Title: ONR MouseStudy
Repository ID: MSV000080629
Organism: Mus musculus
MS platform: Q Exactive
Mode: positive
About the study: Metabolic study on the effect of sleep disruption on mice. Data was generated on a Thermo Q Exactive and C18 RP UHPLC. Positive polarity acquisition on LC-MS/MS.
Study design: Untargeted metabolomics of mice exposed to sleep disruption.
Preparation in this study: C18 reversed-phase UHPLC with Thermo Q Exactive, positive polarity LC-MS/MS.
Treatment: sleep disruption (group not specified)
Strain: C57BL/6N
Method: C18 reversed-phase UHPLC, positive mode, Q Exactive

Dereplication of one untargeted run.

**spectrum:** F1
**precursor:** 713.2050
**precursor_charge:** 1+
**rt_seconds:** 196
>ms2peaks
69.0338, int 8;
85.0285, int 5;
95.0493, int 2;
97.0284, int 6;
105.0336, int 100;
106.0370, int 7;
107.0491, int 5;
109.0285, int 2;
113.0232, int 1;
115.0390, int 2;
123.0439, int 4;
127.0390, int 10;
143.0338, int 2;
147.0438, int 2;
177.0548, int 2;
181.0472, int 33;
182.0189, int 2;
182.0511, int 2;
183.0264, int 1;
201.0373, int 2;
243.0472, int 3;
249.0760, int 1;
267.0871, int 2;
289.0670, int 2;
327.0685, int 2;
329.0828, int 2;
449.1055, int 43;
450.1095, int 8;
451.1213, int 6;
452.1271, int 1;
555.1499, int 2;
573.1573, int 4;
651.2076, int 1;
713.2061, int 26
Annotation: Ion C33H38NaO16+, likely [M+Na]+ of C33H38O16; structure open. Likely class: Organooxygen compounds. This ion alone may not settle the call.

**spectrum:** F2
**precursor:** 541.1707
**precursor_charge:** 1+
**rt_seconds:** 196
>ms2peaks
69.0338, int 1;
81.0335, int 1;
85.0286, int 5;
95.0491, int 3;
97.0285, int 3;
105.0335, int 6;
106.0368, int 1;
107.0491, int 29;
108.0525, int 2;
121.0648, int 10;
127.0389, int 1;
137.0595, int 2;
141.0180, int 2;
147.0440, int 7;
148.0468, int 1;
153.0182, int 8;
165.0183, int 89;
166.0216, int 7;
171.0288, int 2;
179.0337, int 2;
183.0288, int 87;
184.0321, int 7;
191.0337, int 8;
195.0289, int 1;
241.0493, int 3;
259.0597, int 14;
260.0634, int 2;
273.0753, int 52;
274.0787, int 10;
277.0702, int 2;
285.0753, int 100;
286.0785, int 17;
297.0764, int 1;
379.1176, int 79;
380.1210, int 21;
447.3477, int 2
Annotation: Ion C28H29O11+, likely [M+H]+ of C28H28O11; structure open. Likely class: Flavonoids.

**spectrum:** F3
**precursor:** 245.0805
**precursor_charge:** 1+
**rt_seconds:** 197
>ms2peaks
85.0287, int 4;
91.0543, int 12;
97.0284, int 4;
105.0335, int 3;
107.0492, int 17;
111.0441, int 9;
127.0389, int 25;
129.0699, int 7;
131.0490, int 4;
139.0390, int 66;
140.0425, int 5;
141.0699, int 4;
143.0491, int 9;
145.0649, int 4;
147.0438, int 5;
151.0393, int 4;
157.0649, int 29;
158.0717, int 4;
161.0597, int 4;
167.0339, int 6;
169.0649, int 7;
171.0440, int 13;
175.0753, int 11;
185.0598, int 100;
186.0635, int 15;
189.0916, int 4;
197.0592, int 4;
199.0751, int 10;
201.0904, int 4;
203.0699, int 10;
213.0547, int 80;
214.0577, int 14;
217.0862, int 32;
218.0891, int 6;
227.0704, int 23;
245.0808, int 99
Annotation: Composition C14H13O4+; not identified further.

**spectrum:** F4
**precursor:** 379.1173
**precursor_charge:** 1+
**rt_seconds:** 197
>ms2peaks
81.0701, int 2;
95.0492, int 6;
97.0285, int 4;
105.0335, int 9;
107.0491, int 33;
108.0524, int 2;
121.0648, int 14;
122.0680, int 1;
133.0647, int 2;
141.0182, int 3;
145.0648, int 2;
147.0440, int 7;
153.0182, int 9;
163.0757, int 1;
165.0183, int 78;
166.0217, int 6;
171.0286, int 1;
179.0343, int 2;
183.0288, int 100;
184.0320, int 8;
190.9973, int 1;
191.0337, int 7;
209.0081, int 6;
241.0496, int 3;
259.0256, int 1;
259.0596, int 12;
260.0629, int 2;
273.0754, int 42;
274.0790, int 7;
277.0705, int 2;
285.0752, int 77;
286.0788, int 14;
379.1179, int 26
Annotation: Ion C22H19O6+, likely [M+H]+ of C22H18O6; structure open. Likely class: Diarylheptanoids.
Ranked candidates for C22H18O6 [M+H]+: 0.07 Phelligrin A, O=C1CC(c2ccc(O)cc2)Oc2cc(O)c(Cc3ccccc3O)c(O)c21; 0.04 O=C1CC(c2ccc(O)cc2)Oc2c(Cc3ccccc3O)c(O)cc(O)c21 (in silico); 0.89 something else

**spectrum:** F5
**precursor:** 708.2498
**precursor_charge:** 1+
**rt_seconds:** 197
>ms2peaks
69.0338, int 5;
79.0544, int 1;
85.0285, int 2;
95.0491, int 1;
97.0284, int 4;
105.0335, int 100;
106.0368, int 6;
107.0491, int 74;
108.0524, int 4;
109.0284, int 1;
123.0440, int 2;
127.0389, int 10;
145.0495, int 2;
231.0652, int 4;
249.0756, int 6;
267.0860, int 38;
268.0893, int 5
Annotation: Ion C33H42NO16+, likely [M+NH4]+ of C33H38O16; structure open. Likely class: Organooxygen compounds.

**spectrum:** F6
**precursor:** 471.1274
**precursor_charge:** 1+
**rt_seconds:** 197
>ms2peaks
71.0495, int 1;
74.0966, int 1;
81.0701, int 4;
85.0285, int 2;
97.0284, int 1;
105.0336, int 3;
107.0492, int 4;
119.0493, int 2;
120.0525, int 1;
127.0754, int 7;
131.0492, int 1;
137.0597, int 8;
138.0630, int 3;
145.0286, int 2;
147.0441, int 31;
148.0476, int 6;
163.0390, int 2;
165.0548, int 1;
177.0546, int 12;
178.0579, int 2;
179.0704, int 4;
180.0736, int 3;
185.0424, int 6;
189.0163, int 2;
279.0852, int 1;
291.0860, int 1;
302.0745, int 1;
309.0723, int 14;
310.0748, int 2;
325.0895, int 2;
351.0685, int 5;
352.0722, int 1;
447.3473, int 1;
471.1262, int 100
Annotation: Ion C22H24NaO10+, likely [M+Na]+ of C22H24O10; structure open. Likely class: Flavonoids.
Ranked candidates for C22H24O10 [M+Na]+: 0.30 Sakuranin, COc1cc2c(c(OC3OC(CO)C(O)C(O)C3O)c1)C(=O)CC(c1ccc(O)cc1)O2; 0.07 COc1cc(O)c(C(=O)C=Cc2ccc(O)cc2)c(OC2OC(CO)C(O)C(O)C2O)c1; 0.06 COc1cc(OC2OC(CO)C(O)C(O)C2O)cc(O)c1C(=O)C=Cc1ccc(O)cc1; 0.57 something else

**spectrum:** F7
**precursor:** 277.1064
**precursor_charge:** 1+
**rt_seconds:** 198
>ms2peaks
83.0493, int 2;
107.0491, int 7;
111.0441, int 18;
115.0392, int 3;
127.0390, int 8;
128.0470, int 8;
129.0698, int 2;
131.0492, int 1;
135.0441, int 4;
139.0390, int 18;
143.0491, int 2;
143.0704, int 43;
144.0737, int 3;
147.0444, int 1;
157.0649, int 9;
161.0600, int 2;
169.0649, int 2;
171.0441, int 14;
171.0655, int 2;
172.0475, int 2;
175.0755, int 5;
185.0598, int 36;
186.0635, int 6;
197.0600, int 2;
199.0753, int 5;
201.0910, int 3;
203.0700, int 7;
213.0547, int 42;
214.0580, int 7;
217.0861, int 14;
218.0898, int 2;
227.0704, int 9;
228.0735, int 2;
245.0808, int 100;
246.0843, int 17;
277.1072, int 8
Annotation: Ion C15H17O5+, likely [M+H]+ of C15H16O5; structure open.
Ranked candidates for C15H16O5 [M+H]+: 0.13 9a-hydroxy-1,4a-dimethoxy-4,9-dihydroxanthen-3-one, COC1=CC(=O)CC2(OC)Oc3ccccc3CC12O; 0.87 something else

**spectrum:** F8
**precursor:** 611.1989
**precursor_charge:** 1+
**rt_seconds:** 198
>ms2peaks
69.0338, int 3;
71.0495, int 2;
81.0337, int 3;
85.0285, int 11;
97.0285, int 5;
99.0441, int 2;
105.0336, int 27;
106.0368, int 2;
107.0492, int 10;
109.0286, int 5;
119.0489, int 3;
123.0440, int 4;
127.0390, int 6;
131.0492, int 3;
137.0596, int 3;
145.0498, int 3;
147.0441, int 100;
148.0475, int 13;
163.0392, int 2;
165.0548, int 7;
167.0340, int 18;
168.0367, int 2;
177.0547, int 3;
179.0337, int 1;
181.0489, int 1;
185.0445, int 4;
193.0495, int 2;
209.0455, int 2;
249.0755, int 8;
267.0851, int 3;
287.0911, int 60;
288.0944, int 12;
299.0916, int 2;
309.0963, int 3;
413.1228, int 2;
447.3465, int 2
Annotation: Composition C28H35O15+; not identified further. Likely class: Flavonoids.

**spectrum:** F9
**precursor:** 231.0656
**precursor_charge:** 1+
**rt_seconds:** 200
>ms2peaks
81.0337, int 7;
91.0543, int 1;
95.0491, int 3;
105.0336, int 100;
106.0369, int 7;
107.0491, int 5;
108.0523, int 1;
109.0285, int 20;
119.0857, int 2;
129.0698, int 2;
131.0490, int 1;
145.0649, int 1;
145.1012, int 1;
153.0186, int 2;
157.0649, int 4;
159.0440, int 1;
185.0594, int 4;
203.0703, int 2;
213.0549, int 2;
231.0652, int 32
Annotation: Composition C13H11O4+; not identified further.

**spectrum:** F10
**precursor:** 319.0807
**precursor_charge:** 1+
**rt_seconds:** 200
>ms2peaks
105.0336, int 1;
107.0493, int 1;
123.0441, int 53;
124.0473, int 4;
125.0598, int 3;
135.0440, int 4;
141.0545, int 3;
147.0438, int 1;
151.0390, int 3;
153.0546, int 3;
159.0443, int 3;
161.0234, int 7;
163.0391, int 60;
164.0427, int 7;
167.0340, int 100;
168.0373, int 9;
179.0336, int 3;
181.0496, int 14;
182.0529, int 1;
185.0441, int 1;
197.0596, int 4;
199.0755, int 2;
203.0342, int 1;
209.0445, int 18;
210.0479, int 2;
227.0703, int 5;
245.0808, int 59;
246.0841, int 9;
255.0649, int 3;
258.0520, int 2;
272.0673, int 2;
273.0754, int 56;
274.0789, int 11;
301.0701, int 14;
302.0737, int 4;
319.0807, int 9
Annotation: COc1cc(O)c2c(c1)OC(c1ccc(O)c(O)c1)C(O)C2=O or a close isomer (C16H14O7, [M+H]+). Likely class: Flavonoids.
Ranked candidates for C16H14O7 [M+H]+: 0.38 COc1cc(O)c2c(c1)OC(c1ccc(O)c(O)c1)C(O)C2=O; 0.11 Cc1c(O)cc2c(c1O)C(=O)C(O)C(c1ccc(O)c(O)c1)O2; 0.05 Cc1c(O)cc(O)c2c1OC(c1ccc(O)c(O)c1)C(O)C2=O; 0.46 something else

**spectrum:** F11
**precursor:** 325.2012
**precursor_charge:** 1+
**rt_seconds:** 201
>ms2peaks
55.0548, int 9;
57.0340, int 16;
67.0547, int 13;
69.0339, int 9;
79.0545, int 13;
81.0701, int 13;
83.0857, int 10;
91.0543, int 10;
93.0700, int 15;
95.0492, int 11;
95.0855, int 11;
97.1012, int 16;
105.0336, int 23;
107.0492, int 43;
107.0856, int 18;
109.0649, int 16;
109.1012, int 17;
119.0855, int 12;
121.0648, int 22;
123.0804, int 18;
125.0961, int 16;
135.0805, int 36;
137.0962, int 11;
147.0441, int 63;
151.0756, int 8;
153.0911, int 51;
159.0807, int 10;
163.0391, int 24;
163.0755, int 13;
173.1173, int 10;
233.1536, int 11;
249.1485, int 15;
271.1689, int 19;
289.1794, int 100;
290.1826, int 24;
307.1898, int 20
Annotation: Composition C18H29O5+; not identified further.

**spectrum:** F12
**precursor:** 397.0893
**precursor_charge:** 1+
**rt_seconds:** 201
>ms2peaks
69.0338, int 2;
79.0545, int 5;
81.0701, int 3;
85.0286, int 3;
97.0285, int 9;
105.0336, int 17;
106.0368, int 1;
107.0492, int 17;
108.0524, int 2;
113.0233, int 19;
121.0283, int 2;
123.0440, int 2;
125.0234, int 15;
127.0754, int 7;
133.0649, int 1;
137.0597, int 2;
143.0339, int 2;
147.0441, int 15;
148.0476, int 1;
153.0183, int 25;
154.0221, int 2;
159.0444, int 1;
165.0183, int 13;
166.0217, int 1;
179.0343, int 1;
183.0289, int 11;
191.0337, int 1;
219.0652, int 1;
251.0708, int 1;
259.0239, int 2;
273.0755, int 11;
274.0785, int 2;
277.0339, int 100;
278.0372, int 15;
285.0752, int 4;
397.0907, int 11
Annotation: Ion C21H17O8+, likely [M+H]+ of C21H16O8; structure open. Likely class: Flavonoids.

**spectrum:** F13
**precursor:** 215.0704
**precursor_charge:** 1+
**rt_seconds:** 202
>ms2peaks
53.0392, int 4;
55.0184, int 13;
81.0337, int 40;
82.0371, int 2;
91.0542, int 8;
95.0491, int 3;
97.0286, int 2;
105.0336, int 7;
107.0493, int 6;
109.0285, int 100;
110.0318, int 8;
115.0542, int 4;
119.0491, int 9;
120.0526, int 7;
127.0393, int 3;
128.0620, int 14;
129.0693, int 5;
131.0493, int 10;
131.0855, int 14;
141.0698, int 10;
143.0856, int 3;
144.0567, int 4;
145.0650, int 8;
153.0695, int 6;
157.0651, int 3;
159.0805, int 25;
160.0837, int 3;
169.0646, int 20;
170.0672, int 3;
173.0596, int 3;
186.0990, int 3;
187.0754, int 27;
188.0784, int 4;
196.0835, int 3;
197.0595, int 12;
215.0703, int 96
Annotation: Composition C13H11O3+; not identified further.

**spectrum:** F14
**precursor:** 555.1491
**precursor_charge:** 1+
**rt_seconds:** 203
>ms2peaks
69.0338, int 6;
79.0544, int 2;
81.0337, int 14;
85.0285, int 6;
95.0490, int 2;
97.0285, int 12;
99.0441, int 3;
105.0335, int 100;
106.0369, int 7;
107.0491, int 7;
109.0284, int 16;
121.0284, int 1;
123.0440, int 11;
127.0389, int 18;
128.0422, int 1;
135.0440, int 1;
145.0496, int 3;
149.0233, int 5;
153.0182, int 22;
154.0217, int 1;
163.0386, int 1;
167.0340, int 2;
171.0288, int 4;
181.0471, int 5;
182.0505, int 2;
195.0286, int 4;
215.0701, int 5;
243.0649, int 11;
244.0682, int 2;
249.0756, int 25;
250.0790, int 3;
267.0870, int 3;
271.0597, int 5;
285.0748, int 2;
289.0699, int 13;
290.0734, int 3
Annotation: Composition C28H27O12+; not identified further.

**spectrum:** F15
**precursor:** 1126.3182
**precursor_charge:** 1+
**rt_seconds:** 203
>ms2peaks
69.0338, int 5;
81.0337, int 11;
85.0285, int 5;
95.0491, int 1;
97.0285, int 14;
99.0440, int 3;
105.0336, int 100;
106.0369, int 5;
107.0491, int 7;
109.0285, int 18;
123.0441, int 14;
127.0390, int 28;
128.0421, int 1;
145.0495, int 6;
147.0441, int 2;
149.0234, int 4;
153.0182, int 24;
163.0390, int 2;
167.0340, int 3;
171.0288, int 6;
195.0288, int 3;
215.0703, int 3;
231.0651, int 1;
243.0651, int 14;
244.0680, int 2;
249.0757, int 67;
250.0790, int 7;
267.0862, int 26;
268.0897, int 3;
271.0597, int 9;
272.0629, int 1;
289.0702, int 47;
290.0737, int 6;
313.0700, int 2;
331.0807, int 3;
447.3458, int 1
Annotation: Ion C56H56NO24+, likely [2M+NH4]+ of C28H26O12; structure open. This ion alone may not settle the call.

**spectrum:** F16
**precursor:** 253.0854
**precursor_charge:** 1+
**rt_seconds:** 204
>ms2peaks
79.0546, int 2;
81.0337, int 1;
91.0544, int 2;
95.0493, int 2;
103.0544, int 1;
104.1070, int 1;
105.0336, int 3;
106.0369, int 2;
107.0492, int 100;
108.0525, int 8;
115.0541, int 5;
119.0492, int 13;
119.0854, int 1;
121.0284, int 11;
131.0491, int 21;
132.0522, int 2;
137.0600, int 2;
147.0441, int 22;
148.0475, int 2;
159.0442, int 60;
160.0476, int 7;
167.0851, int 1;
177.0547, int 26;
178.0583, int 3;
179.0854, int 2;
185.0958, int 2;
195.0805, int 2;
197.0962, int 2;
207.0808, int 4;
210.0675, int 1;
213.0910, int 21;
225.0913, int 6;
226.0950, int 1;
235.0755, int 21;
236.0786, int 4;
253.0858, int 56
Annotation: Composition C16H13O3+; not identified further.

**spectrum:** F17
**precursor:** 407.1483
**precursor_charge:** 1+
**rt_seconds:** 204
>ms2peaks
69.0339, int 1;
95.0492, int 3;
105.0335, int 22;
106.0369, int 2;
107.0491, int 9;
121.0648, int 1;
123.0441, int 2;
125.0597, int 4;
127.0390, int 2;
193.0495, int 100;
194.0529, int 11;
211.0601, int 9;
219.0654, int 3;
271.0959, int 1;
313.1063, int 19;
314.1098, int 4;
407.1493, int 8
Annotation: Ion C24H23O6+, likely [M+H]+ of C24H22O6; structure open.

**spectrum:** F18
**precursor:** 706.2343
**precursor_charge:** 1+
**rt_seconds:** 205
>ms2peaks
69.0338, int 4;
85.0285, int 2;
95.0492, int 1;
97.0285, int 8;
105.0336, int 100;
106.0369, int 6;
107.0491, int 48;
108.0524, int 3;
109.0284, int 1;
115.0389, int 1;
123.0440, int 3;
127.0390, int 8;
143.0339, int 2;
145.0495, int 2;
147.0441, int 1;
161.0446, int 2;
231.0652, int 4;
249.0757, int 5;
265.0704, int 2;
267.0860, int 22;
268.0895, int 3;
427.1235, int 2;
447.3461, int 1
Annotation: Ion C33H40NO16+, likely [M+NH4]+ of C33H36O16; structure open.
